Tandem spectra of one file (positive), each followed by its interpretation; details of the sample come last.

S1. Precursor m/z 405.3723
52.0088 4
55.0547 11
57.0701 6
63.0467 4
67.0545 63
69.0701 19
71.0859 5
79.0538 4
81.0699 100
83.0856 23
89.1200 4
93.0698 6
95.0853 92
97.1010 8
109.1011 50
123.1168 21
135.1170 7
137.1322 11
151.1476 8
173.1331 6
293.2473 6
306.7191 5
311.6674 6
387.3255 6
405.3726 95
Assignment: The ion is C27H49O2+. Likely class: Fatty Acyls. Estimated probability 0.92. Eluted at 8.3 min.
Fragment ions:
- 405.3726: precursor
- 293.2473: C19H33O2+
- 173.1331: C13H17+
- 151.1476: C11H19+
- 137.1322: C10H17+
- 135.1170: C10H15+
- 123.1168: C9H15+
- 109.1011: C8H13+
- 97.1010: C7H13+
- 95.0853: C7H11+
- 93.0698: C7H9+
- 83.0856: C6H11+
- 81.0699: C6H9+
- 79.0538: C6H7+
- 71.0859: C5H11+
- 69.0701: C5H9+
- 67.0545: C5H7+
- 57.0701: C4H9+
- 55.0547: C4H7+

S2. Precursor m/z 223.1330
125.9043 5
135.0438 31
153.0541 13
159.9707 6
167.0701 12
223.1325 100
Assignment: The ion is C13H19O3+. Estimated probability 0.98. Eluted at 6.0 min.
Fragment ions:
- 223.1325: precursor
- 167.0701: C9H11O3+ (loss of C4H8)
- 153.0541: C8H9O3+ (loss of C5H10)
- 135.0438: C8H7O2+ (loss of C5H12O)

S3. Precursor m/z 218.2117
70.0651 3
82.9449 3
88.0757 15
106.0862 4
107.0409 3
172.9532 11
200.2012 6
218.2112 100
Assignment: The ion is C12H28NO2+. Estimated probability 0.96. Eluted at 3.4 min.
Fragment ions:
- 218.2112: precursor
- 200.2012: C12H26NO+ (loss of H2O)
- 106.0862: C4H12NO2+
- 88.0757: C4H10NO+
- 70.0651: C4H8N+
Structure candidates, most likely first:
- 0.30 Dodecanoic acid, CCCCCCCCCCCC(=O)O as [M+NH4]+
- 0.06 Methyl undecanoate, CCCCCCCCCCC(=O)OC as [M+NH4]+
- 0.04 2-[2-hydroxyethyl(octyl)amino]ethanol, CCCCCCCCN(CCO)CCO as [M+H]+
- 0.60 none of these

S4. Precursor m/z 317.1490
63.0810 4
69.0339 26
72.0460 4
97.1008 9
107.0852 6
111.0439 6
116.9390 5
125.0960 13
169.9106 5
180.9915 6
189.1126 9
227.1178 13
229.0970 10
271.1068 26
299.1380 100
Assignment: The ion is C17H21N2O4+. Estimated probability 0.95. Eluted at 3.6 min.
Fragment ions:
- 299.1380: C17H19N2O3+ (loss of H2O)
- 271.1068: C15H15N2O3+ (loss of C2H6O)
- 229.0970: C13H13N2O2+ (loss of C4H8O2)
- 227.1178: C14H15N2O+ (loss of C3H6O3)
- 189.1126: C9H17O4+
- 125.0960: C8H13O+
- 111.0439: C6H7O2+
- 107.0852: C8H11+
- 97.1008: C7H13+
- 69.0339: C4H5O+

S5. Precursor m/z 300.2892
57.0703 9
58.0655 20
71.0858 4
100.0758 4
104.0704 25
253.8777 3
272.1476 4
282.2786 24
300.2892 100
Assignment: The ion is C18H38NO2+. Estimated probability 1.00. Eluted at 5.8 min.
Fragment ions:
- 300.2892: precursor
- 282.2786: C18H36NO+ (loss of H2O)
- 104.0704: C4H10NO2+
- 100.0758: C5H10NO+
- 71.0858: C5H11+
- 58.0655: C3H8N+
- 57.0703: C4H9+
Structure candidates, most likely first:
- 0.06 laurcetium, CCCCCCCCCCCC[N+](C)(C)CC(=O)OCC as [M]+
- 0.04 carboxymethyl-dimethyl-tetradecylazanium, CCCCCCCCCCCCCC[N+](C)(C)CC(=O)O as [M+H]+
- 0.90 none of these

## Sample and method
Organism: Homo sapiens
MS platform: Q Exactive
Material: blood plasma
Time: Visit2
Clinical group: sleep deprivation
Method: C18 positive mode Q Exactive
Sampling clock time: 23:15
Extract: methanol-water (4:1)
Title: ONR Primary - Human-Plasma
